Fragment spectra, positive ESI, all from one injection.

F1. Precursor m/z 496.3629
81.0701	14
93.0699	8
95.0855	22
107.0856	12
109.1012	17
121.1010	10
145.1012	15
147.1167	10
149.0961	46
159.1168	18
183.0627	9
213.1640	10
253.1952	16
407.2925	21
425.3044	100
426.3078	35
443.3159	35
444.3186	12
Ion C28H50NO6+, likely [M+NH4]+ of C28H46O6; structure open. Likely class: Steroids and steroid derivatives. Eluted at 4.6 min.
Peaks:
  443.3159: C28H43O4+ (loss of 2 H2O + NH3)
  425.3044: C28H41O3+ (loss of H9NO3)
  407.2925: C28H39O2+ (loss of H11NO4)
  253.1952: C19H25+
  213.1640: C16H21+
  159.1168: C12H15+
  149.0961: C10H13O+
  147.1167: C11H15+
  145.1012: C11H13+
  109.1012: C8H13+
  107.0856: C8H11+
  95.0855: C7H11+
  93.0699: C7H9+
  81.0701: C6H9+
Possible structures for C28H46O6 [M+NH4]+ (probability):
  0.14 CC(CC=CC(CO)CC(=O)O)C1CCC2C3C(O)CC4CC(O)CCC4(C)C3CC(O)C12C
  0.06 CCC1C(O)C2C(CC(O)C3(C)C(C(C)CC4(C(=O)O)CC4O)CCC23)C2(C)CCC(O)CC12
  0.80 something else

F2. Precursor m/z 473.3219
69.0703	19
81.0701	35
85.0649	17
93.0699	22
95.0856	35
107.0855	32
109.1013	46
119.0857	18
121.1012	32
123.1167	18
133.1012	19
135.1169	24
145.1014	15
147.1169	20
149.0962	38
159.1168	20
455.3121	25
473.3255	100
Ion formula C29H45O5+; adduct and structure open. Eluted at 4.6 min.
Peaks:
  473.3255: C29H45O5+ (precursor)
  159.1168: C12H15+
  149.0962: C10H13O+
  147.1169: C11H15+
  145.1014: C11H13+
  135.1169: C10H15+
  133.1012: C10H13+
  123.1167: C9H15+
  119.0857: C9H11+
  109.1013: C8H13+
  107.0855: C8H11+
  95.0856: C7H11+
  93.0699: C7H9+
  85.0649: C5H9O+
  81.0701: C6H9+
  69.0703: C5H9+

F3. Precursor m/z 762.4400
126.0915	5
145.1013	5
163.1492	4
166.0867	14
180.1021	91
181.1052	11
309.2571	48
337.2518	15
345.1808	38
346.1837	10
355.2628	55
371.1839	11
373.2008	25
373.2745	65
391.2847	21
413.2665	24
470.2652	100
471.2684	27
No annotation. Eluted at 4.7 min.

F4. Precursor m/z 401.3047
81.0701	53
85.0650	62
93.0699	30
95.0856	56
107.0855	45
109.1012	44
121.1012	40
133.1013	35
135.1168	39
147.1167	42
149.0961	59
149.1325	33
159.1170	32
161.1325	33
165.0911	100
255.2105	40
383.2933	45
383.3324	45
Ion formula C26H41O3+; adduct and structure open. Eluted at 4.8 min.
Peaks:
  383.2933: C26H39O2+ (loss of H2O)
  255.2105: C19H27+
  165.0911: C10H13O2+
  161.1325: C12H17+
  159.1170: C12H15+
  149.1325: C11H17+
  149.0961: C10H13O+
  147.1167: C11H15+
  135.1168: C10H15+
  133.1013: C10H13+
  109.1012: C8H13+
  107.0855: C8H11+
  95.0856: C7H11+
  93.0699: C7H9+
  85.0650: C5H9O+
  81.0701: C6H9+
Possible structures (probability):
  0.40 Inecalcitol, CC(CC#CC(C)(C)O)C1CCC2C(=CC=C3CC(O)CC(O)C3)CCCC21C as [M+H]+
  0.05 CC=C1C(=O)C2C(CCC3(C)C(C(C)CCC(=O)O)CCC23)C2(C)CCCCC12 as [M+H]+
  0.03 CC(=O)OC1CCC2(C)C(CCC3C2CCC2(C)C(C(C)CCC(=O)O)CCC32)C1 as [M+H-H2O]+
  0.52 something else

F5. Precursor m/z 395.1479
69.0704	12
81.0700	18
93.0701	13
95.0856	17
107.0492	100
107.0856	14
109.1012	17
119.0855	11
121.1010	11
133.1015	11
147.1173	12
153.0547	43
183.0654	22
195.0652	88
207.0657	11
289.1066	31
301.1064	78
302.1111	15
Ion C23H23O6+, likely [M+H]+ of C23H22O6; structure open. Likely class: Diarylheptanoids. Eluted at 4.9 min.
Peaks:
  301.1064: C17H17O5+ (loss of C6H6O)
  289.1066: C16H17O5+
  207.0657: C11H11O4+
  195.0652: C10H11O4+
  183.0654: C9H11O4+
  153.0547: C8H9O3+
  147.1173: C11H15+
  133.1015: C10H13+
  119.0855: C9H11+
  109.1012: C8H13+
  107.0856: C8H11+
  107.0492: C7H7O+
  95.0856: C7H11+
  93.0701: C7H9+
  81.0700: C6H9+
  69.0704: C5H9+
Possible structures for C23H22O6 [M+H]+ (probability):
  0.47 COc1cc(O)c(Cc2ccccc2O)c(O)c1C(=O)CCc1ccc(O)cc1
  0.53 something else

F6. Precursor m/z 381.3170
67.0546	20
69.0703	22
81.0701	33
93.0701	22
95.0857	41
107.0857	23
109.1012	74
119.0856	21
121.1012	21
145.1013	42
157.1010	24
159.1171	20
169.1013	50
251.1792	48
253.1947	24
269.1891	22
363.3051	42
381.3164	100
Tentative composition C27H41O+. Eluted at 4.9 min.
Peaks:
  381.3164: C27H41O+ (precursor)
  363.3051: C27H39+ (loss of H2O)
  269.1891: C19H25O+
  253.1947: C19H25+
  251.1792: C19H23+
  169.1013: C13H13+
  159.1171: C12H15+
  157.1010: C12H13+
  145.1013: C11H13+
  119.0856: C9H11+
  109.1012: C8H13+
  107.0857: C8H11+
  95.0857: C7H11+
  93.0701: C7H9+
  81.0701: C6H9+
  69.0703: C5H9+
  67.0546: C5H7+

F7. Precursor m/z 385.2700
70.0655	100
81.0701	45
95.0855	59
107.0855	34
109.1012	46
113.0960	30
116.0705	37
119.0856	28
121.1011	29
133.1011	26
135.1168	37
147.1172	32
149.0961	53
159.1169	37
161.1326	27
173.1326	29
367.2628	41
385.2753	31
C20H37N2O5+ fits the precursor and fragments; [M+H]+ of C20H36N2O5. Structure not assigned. Eluted at 4.9 min.
Peaks:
  173.1326: C13H17+
  161.1326: C12H17+
  159.1169: C12H15+
  149.0961: C10H13O+
  147.1172: C11H15+
  135.1168: C10H15+
  133.1011: C10H13+
  119.0856: C9H11+
  116.0705: C5H10NO2+
  113.0960: C7H13O+
  109.1012: C8H13+
  107.0855: C8H11+
  95.0855: C7H11+
  81.0701: C6H9+
  70.0655: C4H8N+

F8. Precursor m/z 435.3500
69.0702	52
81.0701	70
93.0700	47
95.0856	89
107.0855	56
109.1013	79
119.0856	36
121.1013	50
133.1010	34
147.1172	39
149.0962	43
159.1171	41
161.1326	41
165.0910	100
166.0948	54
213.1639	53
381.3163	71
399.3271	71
Ion formula C27H47O4+; adduct and structure open. This ion alone may not settle the call. Eluted at 4.9 min.
Peaks:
  399.3271: C27H43O2+ (loss of 2 H2O)
  381.3163: C27H41O+ (loss of 3 H2O)
  213.1639: C16H21+
  165.0910: C10H13O2+
  161.1326: C12H17+
  159.1171: C12H15+
  149.0962: C10H13O+
  147.1172: C11H15+
  133.1010: C10H13+
  119.0856: C9H11+
  109.1013: C8H13+
  107.0855: C8H11+
  95.0856: C7H11+
  93.0700: C7H9+
  81.0701: C6H9+
  69.0702: C5H9+

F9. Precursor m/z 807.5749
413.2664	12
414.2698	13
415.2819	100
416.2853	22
Ion formula C48H80NaO8+; adduct and structure open. Likely class: Steroids and steroid derivatives. Eluted at 5.0 min.

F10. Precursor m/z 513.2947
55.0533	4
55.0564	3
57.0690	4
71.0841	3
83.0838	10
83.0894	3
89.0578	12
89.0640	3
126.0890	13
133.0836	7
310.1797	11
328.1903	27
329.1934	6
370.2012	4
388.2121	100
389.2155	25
Not annotated. Eluted at 5.0 min.

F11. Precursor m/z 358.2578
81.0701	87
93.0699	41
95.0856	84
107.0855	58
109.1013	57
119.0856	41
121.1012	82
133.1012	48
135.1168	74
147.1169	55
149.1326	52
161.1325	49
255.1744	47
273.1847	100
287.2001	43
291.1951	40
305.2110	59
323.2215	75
Tentative composition C19H36NO5+. Eluted at 5.0 min.
Peaks:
  323.2215: C19H31O4+ (loss of H2O + NH3)
  305.2110: C19H29O3+ (loss of 2 H2O + NH3)
  291.1951: C18H27O3+ (loss of CH9NO2)
  287.2001: C19H27O2+ (loss of H9NO3)
  273.1847: C18H25O2+ (loss of CH11NO3)
  255.1744: C18H23O+
  161.1325: C12H17+
  149.1326: C11H17+
  147.1169: C11H15+
  135.1168: C10H15+
  133.1012: C10H13+
  119.0856: C9H11+
  109.1013: C8H13+
  107.0855: C8H11+
  95.0856: C7H11+
  93.0699: C7H9+
  81.0701: C6H9+

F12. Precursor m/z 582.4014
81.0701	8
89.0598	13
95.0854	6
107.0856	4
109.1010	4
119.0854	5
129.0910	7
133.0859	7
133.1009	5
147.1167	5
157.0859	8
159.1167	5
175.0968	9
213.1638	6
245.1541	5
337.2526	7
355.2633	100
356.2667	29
Ion C32H56NO8+; neutral C32H52O8, RDBE 7; structure open. Eluted at 5.1 min.
Peaks:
  245.1541: C16H21O2+
  213.1638: C16H21+
  175.0968: C8H15O4+
  159.1167: C12H15+
  157.0859: C8H13O3+
  147.1167: C11H15+
  133.1009: C10H13+
  129.0910: C7H13O2+
  119.0854: C9H11+
  109.1010: C8H13+
  107.0856: C8H11+
  95.0854: C7H11+
  81.0701: C6H9+

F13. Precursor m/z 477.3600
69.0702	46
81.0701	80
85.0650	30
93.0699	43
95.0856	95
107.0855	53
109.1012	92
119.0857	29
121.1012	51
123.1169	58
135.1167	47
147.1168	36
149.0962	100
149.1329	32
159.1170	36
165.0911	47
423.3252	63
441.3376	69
Tentative composition C29H49O5+. This ion alone may not settle the call. Eluted at 5.1 min.
Peaks:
  441.3376: C29H45O3+ (loss of 2 H2O)
  423.3252: C29H43O2+ (loss of 3 H2O)
  165.0911: C10H13O2+
  159.1170: C12H15+
  149.1329: C11H17+
  149.0962: C10H13O+
  147.1168: C11H15+
  135.1167: C10H15+
  123.1169: C9H15+
  119.0857: C9H11+
  109.1012: C8H13+
  107.0855: C8H11+
  95.0856: C7H11+
  93.0699: C7H9+
  85.0650: C5H9O+
  81.0701: C6H9+
  69.0702: C5H9+

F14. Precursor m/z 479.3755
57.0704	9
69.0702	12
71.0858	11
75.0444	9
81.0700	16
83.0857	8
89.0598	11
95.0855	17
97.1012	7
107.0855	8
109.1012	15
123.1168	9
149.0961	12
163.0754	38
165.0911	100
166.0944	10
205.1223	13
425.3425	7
Ion C29H51O5+, likely [M+H]+ of C29H50O5; structure open. Likely class: Prenol lipids. Eluted at 5.3 min.
Peaks:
  425.3425: C29H45O2+ (loss of 3 H2O)
  205.1223: C13H17O2+
  165.0911: C10H13O2+
  163.0754: C10H11O2+
  149.0961: C10H13O+
  123.1168: C9H15+
  109.1012: C8H13+
  107.0855: C8H11+
  97.1012: C7H13+
  95.0855: C7H11+
  83.0857: C6H11+
  81.0700: C6H9+
  75.0444: C3H7O2+
  71.0858: C5H11+
  69.0702: C5H9+
  57.0704: C4H9+
Possible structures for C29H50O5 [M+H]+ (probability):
  0.30 Cc1c(C)c2c(c(C)c1O)CCC(C)(CCCC(C)CCCC(C)(O)CCC(O)C(C)(C)O)O2
  0.06 CCC(O)C(O)CCC(C)(O)CCCC(C)CCCC1(C)CCc2c(C)c(O)c(C)c(C)c2O1
  0.05 Cc1c(C)c2c(c(C)c1O)CCC(C)(CCCC(CO)CCCC(CO)CCCC(C)CO)O2
  0.59 something else

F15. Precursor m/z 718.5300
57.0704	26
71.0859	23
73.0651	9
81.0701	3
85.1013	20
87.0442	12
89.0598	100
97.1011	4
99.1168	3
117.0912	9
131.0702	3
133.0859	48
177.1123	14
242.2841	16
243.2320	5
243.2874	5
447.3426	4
Ion C35H76NO13+, likely [M+NH4]+ of C35H72O13; structure open. Likely class: Organooxygen compounds. Eluted at 5.3 min.
Peaks:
  243.2320: C15H31O2+
  242.2841: C16H36N+
  177.1123: C8H17O4+
  133.0859: C6H13O3+
  117.0912: C6H13O2+
  97.1011: C7H13+
  89.0598: C4H9O2+
  87.0442: C4H7O2+
  85.1013: C6H13+
  73.0651: C4H9O+
  71.0859: C5H11+
  57.0704: C4H9+
Possible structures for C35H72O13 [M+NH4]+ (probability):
  0.48 CCCCCCCCCCCOCCOCCOCCOCCOCCOCCOCCOCCOCCOCCOCCOCCO
  0.52 something else

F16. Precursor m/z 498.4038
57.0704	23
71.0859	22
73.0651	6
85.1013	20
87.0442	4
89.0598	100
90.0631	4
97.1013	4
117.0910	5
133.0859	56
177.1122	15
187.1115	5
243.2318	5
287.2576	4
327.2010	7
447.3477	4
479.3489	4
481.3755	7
Ion C25H56NO8+, likely [M+NH4]+ of C25H52O8; structure open. Likely class: Organooxygen compounds. Eluted at 5.4 min.
Peaks:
  481.3755: C25H53O8+ (loss of NH3)
  327.2010: C14H31O8+
  243.2318: C15H31O2+
  187.1115: C13H15O+
  177.1122: C8H17O4+
  133.0859: C6H13O3+
  117.0910: C6H13O2+
  89.0598: C4H9O2+
  85.1013: C6H13+
  73.0651: C4H9O+
  71.0859: C5H11+
  57.0704: C4H9+
Possible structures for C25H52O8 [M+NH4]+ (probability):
  0.47 CCCCCCCCCCCOCCOCCOCCOCCOCCOCCOCCO
  0.53 something else

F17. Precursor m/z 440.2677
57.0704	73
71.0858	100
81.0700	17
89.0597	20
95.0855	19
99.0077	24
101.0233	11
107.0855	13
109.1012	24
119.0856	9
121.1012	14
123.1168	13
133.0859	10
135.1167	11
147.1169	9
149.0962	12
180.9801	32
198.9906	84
Level 3: C20H38O7S | [M+NH4]+ | Docusate or isomer | CCCCC(CC)COC(=O)CC(C(=O)OCC(CC)CCCC)S(=O)(=O)O. Belongs to Lipids and lipid-like molecules > Fatty Acyls. Eluted at 5.4 min.
Peaks:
  198.9906: C4H7O7S+
  180.9801: C4H5O6S+
  101.0233: C4H5O3+
  99.0077: C4H3O3+
  71.0858: C5H11+
  57.0704: C4H9+

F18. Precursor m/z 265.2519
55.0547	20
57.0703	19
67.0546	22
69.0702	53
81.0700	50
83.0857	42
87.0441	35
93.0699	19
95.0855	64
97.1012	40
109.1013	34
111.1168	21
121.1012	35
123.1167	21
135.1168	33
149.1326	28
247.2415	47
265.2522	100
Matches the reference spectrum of FA 18:1: C18H34O2, ion [M+H-H2O]+. (fatty acid). Eluted at 5.4 min.
Peaks:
  265.2522: C18H33O+ (precursor)
  247.2415: C18H31+ (loss of H2O)
  149.1326: C11H17+
  135.1168: C10H15+
  123.1167: C9H15+
  111.1168: C8H15+
  109.1013: C8H13+
  97.1012: C7H13+
  95.0855: C7H11+
  93.0699: C7H9+
  83.0857: C6H11+
  81.0700: C6H9+
  69.0702: C5H9+
  67.0546: C5H7+
  57.0703: C4H9+
  55.0547: C4H7+

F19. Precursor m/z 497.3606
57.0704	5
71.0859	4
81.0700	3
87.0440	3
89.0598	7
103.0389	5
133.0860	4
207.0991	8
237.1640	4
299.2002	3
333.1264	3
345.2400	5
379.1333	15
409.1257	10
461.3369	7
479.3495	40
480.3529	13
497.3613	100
Ion C30H50NaO4+, likely [M+Na]+ of C30H50O4; structure open. Likely class: Prenol lipids. Eluted at 5.5 min.
Peaks:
  497.3613: C30H50NaO4+ (precursor)
  479.3495: C30H48NaO3+ (loss of H2O)
  345.2400: C20H34NaO3+
  237.1640: C18H21+
  207.0991: C10H16NaO3+
  103.0389: C4H7O3+
  87.0440: C4H7O2+
  81.0700: C6H9+
  71.0859: C5H11+
  57.0704: C4H9+

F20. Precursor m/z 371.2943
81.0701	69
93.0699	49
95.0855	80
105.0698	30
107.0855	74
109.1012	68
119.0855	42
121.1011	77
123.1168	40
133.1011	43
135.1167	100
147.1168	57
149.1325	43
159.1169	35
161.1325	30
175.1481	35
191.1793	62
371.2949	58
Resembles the [M+H-H2O]+ spectrum of Trametenolic acid (CC(C)=CCCC(C(=O)O)C1CCC2(C)C3=C(CCC12C)C1(C)CCC(O)C(C)(C)C1CC3, m/z 439.3571); the precursor differs by -C5H8. That gives C25H39O2+. Treat the relationship as a lead only. Eluted at 5.5 min.
Peaks:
  371.2949: C25H39O2+ (precursor)
  191.1793: C14H23+
  175.1481: C13H19+
  161.1325: C12H17+
  159.1169: C12H15+
  149.1325: C11H17+
  147.1168: C11H15+
  135.1167: C10H15+
  133.1011: C10H13+
  123.1168: C9H15+
  119.0855: C9H11+
  109.1012: C8H13+
  107.0855: C8H11+
  105.0698: C8H9+
  95.0855: C7H11+
  93.0699: C7H9+
  81.0701: C6H9+

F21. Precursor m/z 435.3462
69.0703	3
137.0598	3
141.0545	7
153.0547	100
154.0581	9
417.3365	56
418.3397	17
Ion formula C27H47O4+; adduct and structure open. Eluted at 5.7 min.
Peaks:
  417.3365: C27H45O3+ (loss of H2O)
  153.0547: C8H9O3+
  141.0545: C7H9O3+

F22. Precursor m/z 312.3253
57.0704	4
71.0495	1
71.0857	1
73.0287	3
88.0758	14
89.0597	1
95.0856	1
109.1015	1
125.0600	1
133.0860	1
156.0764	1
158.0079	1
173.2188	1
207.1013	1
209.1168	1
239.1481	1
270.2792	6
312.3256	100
Ion C20H42NO+, likely [M+H]+ of C20H41NO; structure open. Eluted at 5.9 min.
Peaks:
  312.3256: C20H42NO+ (precursor)
  270.2792: C17H36NO+ (loss of C3H6)
  109.1015: C8H13+
  95.0856: C7H11+
  88.0758: C4H10NO+
  71.0857: C5H11+
  71.0495: C4H7O+
  57.0704: C4H9+
Possible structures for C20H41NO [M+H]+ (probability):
  0.35 N-hexadecylbutanamide, CCCCCCCCCCCCCCCCNC(=O)CCC
  0.04 N-hexadecyl-2-methylpropanamide, CCCCCCCCCCCCCCCCNC(=O)C(C)C
  0.61 something else

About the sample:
Organism or sample type: Rattus norvegicus
MS platform: Q Exactive
Run details: material: feces
Dataset: ONR RatStudy
